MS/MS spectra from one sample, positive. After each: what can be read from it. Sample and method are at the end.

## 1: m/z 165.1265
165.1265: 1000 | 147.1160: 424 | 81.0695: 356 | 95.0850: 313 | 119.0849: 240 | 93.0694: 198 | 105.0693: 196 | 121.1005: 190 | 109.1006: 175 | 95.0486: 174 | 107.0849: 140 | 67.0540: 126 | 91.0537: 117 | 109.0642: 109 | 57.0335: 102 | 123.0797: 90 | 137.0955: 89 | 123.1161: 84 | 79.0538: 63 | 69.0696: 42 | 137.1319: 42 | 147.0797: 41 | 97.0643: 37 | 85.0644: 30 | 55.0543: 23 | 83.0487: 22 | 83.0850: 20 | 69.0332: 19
Fragment formulas: 147.1160 C11H15+, 119.0849 C9H11+, 95.0850 C7H11+, 81.0695 C6H9+. Composition C11H17O+; not identified further. May be an in-source fragment. RT 8.8 min.

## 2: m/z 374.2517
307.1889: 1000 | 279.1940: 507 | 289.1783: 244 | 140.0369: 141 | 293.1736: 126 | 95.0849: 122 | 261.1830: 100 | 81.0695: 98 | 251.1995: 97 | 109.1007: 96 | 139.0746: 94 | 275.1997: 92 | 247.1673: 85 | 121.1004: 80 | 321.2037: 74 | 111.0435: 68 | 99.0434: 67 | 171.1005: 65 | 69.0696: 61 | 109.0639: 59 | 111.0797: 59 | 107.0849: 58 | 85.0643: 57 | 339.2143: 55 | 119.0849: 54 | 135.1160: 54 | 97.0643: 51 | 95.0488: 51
Assigned ions: 307.1889 C18H27O4+, 279.1940 C17H27O3+. Likely formula C19H32O6 ([M+NH4]+, ion C19H36NO6+). RT 8.8 min.

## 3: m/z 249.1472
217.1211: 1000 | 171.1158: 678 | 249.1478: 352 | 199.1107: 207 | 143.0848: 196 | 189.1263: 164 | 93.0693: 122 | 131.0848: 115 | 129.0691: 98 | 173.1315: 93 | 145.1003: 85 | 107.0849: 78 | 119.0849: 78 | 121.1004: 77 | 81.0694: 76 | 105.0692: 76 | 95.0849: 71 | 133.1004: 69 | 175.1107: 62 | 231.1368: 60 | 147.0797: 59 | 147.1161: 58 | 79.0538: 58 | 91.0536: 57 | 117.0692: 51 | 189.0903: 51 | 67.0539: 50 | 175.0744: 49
Assigned ions: 217.1211 C14H17O2+, 199.1107 C14H15O+, 171.1158 C13H15+. Composition C15H21O3+; not identified further. RT 8.8 min.

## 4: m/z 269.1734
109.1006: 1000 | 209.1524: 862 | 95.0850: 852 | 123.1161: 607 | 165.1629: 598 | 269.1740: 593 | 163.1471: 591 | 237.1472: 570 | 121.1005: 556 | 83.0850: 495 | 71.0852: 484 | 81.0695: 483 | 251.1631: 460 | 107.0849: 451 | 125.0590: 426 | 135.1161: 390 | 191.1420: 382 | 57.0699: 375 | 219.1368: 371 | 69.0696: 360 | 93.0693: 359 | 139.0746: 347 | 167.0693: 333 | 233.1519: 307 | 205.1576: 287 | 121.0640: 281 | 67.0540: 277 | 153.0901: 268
Fragment formulas: 209.1524 C13H21O2+, 109.1006 C8H13+. Composition C15H25O4+; not identified further. RT 8.9 min.

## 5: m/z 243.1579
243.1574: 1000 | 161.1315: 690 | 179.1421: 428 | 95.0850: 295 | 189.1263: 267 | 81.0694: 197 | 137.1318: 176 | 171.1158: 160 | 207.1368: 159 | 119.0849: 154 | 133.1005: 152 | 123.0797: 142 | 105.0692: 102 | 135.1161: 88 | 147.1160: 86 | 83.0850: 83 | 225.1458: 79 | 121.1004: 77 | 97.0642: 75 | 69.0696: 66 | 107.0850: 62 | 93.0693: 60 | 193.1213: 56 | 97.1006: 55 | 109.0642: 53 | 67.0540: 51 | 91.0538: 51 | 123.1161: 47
Peaks explained: 179.1421 C12H19O+, 161.1315 C12H17+, 95.0850 C7H11+. Composition C13H23O4+; not identified further. Class: Fatty Acyls. RT 8.8 min.

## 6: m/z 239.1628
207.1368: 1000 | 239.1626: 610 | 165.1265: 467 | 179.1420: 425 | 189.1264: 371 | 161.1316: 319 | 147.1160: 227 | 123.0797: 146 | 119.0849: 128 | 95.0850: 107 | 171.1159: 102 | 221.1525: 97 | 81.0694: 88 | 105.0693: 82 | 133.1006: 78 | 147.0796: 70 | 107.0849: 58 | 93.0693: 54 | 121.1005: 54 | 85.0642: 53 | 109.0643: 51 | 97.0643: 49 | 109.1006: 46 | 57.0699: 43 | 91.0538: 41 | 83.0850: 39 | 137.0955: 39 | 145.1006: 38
Fragment formulas: 207.1368 C13H19O2+, 189.1264 C13H17O+, 179.1420 C12H19O+, 165.1265 C11H17O+, 161.1316 C12H17+, 147.1160 C11H15+. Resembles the [M+H]+ spectrum of Methyl jasmonate (CCC=CCC1C(=O)CCC1CC(=O)OC, m/z 225.1485); the precursor differs by +CH2. 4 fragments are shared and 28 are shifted. Formula C14H22O3, [M+H]+. Suggests one more CH2 (methylated form or homolog). The scaffold is a hypothesis. RT 8.9 min.

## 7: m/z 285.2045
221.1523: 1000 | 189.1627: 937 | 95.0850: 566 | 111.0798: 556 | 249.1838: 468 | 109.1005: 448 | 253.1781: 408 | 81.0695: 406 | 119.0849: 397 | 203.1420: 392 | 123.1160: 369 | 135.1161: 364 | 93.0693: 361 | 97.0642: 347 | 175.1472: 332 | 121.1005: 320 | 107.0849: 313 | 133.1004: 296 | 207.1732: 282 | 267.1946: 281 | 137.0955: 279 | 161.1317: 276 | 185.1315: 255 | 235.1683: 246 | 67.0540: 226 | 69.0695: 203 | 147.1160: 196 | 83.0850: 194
Composition C16H29O4+; not identified further. RT 8.8 min.

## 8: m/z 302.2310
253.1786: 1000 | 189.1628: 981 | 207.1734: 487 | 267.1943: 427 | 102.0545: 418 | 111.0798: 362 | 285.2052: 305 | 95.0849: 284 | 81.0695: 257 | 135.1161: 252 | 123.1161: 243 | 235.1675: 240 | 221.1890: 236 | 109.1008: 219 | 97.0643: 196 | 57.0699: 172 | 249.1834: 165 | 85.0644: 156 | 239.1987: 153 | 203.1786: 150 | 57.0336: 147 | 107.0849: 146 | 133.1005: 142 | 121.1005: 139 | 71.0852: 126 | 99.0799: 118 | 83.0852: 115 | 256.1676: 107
Fragments: 267.1943 C16H27O3+, 253.1786 C15H25O3+, 207.1734 C14H23O+, 189.1628 C14H21+. Composition C16H32NO4+; not identified further. RT 8.8 min.

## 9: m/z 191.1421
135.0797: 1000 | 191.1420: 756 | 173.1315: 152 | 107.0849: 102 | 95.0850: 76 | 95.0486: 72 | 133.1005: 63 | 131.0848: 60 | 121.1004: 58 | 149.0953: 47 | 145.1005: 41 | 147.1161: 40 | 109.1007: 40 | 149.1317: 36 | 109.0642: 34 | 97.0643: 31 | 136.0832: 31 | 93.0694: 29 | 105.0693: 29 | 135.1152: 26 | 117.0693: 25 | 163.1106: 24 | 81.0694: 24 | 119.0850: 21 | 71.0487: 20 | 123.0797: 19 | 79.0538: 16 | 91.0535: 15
Main product ions: 173.1315 C13H17+, 135.0797 C9H11O+, 107.0849 C8H11+. Composition C13H19O+; not identified further. Possibly an in-source product of scan 4. RT 8.8 min.

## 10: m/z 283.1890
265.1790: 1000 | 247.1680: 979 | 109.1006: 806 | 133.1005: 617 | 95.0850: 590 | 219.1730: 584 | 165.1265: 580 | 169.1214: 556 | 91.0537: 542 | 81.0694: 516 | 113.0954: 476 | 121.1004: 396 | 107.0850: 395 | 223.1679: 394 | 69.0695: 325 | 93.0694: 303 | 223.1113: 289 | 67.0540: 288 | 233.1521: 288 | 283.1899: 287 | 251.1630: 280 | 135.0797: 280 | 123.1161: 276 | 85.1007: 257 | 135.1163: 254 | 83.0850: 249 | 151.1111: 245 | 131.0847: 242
Main product ions: 265.1790 C16H25O3+, 247.1680 C16H23O2+, 133.1005 C10H13+, 109.1006 C8H13+. Likely formula C16H26O4 ([M+H]+, ion C16H27O4+). RT 8.8 min.

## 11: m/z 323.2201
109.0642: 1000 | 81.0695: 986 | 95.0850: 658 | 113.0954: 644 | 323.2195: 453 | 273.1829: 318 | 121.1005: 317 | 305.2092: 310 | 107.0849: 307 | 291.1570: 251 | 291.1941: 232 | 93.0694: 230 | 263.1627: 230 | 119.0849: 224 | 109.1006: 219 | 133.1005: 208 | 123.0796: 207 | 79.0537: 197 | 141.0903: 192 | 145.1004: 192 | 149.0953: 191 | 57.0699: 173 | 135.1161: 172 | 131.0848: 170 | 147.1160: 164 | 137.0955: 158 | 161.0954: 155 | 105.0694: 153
Peaks explained: 109.0642 C7H9O+, 81.0695 C6H9+. Composition C19H31O4+; not identified further. RT 8.8 min.

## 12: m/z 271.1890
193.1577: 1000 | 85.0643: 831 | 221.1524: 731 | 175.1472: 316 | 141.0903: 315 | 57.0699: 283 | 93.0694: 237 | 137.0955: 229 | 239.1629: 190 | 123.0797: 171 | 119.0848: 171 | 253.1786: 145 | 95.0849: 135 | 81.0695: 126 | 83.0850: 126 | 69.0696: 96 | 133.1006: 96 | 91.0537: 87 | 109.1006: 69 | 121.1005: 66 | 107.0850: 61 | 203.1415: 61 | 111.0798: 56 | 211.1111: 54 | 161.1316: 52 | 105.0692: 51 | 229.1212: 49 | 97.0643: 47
Peaks explained: 221.1524 C14H21O2+, 193.1577 C13H21O+, 85.0643 C5H9O+. Likely formula C15H26O4 ([M+H]+, ion C15H27O4+). RT 8.8 min.

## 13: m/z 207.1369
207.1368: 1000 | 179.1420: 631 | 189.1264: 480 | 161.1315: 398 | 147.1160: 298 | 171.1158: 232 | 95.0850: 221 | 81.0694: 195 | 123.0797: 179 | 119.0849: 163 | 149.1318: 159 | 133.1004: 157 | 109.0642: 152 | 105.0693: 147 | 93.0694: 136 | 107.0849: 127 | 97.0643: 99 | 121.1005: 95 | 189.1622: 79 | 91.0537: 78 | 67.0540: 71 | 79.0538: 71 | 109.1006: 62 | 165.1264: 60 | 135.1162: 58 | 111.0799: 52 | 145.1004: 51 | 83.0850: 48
Assigned ions: 189.1264 C13H17O+, 179.1420 C12H19O+, 171.1158 C13H15+, 161.1315 C12H17+, 147.1160 C11H15+, 95.0850 C7H11+. Composition C13H19O2+; not identified further. RT 8.9 min.

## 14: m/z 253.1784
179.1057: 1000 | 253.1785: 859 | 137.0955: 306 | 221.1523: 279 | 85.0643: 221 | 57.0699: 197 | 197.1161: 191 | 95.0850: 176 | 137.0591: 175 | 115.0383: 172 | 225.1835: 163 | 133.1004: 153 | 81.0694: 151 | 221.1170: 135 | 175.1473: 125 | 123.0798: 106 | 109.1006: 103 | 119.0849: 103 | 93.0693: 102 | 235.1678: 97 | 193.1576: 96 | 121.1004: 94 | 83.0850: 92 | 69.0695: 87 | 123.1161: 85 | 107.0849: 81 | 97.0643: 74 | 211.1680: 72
Main product ions: 221.1523 C14H21O2+, 179.1057 C11H15O2+, 137.0955 C9H13O+. Composition C15H25O3+; not identified further. RT 8.8 min.

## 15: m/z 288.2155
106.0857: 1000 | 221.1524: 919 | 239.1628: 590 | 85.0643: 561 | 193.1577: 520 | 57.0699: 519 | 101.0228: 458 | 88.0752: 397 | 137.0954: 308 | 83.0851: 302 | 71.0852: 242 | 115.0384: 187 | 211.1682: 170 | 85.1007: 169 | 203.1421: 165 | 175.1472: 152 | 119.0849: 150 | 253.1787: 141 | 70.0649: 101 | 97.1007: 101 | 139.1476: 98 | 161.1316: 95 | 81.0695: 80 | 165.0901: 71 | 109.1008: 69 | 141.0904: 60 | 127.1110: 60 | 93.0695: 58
Fragment formulas: 239.1628 C14H23O3+, 221.1524 C14H21O2+, 85.0643 C5H9O+. Composition C15H30NO4+; not identified further. RT 8.8 min.

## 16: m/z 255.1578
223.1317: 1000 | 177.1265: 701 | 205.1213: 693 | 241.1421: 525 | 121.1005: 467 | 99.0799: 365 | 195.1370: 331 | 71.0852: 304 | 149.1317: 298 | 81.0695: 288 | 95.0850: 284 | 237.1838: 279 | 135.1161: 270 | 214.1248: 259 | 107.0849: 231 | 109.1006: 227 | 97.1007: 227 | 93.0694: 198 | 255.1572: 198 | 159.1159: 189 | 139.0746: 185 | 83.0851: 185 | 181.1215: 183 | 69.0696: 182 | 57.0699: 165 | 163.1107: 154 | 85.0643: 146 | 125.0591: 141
Fragments: 241.1421 C13H21O4+, 223.1317 C13H19O3+, 205.1213 C13H17O2+, 177.1265 C12H17O+, 121.1005 C9H13+, 99.0799 C6H11O+. Likely formula C14H22O4 ([M+H]+, ion C14H23O4+). RT 8.8 min.

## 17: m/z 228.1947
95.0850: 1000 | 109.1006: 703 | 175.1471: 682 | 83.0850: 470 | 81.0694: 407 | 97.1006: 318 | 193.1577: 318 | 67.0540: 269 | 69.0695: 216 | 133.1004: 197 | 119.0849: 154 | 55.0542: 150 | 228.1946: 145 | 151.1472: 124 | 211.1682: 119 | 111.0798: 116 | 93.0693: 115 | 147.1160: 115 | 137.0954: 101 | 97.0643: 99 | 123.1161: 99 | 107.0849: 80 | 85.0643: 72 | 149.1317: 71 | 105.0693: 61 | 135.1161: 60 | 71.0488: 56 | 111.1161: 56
Fragments: 175.1471 C13H19+, 109.1006 C8H13+, 97.1006 C7H13+, 95.0850 C7H11+, 83.0850 C6H11+, 81.0694 C6H9+. Composition C13H26NO2+; not identified further. Class: Fatty Acyls. RT 8.8 min.

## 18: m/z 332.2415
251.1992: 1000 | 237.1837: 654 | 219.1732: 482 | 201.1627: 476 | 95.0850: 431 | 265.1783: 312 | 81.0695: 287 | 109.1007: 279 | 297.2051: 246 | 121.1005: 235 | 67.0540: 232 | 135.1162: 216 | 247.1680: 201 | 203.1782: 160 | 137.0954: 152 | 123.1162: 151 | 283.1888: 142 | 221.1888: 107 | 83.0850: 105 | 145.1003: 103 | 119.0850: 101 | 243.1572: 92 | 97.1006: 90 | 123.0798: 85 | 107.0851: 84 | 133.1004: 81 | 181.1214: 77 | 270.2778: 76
Assigned ions: 251.1992 C16H27O2+, 237.1837 C15H25O2+. Composition C17H34NO5+; not identified further. RT 8.8 min.

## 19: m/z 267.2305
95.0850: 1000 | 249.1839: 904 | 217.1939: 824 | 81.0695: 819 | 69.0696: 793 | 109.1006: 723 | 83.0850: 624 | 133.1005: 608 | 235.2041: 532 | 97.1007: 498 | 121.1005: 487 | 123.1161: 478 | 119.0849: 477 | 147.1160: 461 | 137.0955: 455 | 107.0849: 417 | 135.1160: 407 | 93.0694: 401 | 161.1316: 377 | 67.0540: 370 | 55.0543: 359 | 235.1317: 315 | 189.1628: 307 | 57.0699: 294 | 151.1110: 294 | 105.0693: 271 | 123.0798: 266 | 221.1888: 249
Assigned ions: 217.1939 C16H25+, 109.1006 C8H13+, 95.0850 C7H11+, 83.0850 C6H11+, 81.0695 C6H9+, 69.0696 C5H9+. Composition C17H31O2+; not identified further. RT 8.8 min.

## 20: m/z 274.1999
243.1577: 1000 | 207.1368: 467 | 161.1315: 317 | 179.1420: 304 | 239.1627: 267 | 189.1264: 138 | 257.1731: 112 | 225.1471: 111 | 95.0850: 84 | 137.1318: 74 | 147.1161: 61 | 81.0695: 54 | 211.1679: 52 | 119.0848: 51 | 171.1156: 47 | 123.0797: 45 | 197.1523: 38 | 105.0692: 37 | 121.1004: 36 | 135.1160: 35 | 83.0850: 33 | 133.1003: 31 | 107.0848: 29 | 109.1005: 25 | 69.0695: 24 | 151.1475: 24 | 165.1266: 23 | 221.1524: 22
Fragments: 243.1577 C13H23O4+, 207.1368 C13H19O2+. Composition C14H28NO4+; not identified further. RT 8.8 min.

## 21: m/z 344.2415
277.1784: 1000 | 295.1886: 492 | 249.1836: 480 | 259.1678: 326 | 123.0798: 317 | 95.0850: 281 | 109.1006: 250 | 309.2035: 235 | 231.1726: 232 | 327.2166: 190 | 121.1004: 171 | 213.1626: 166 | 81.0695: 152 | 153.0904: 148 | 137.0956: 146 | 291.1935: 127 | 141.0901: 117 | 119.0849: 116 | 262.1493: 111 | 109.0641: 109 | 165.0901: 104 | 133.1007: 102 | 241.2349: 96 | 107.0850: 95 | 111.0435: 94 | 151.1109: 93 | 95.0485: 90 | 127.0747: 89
Composition C18H34NO5+; not identified further. RT 8.8 min.

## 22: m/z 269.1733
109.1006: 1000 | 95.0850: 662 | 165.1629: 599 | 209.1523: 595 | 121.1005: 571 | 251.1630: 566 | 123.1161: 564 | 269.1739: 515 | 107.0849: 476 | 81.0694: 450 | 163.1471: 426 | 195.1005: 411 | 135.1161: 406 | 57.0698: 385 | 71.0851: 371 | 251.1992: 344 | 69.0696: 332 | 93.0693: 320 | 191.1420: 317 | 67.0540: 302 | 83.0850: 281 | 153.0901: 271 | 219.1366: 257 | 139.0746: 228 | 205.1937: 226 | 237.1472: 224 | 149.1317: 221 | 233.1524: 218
Assigned ions: 165.1629 C12H21+, 109.1006 C8H13+, 95.0850 C7H11+. Composition C15H25O4+; not identified further. RT 8.8 min.

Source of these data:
Source given for the study: environmental samples
Preparation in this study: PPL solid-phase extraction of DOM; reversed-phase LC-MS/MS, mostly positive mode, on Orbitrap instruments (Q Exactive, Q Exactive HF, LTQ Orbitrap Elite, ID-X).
Material: algae extract 45% in marine DOM
Method: laboratory 30
Extract: PPL solid-phase extraction
Data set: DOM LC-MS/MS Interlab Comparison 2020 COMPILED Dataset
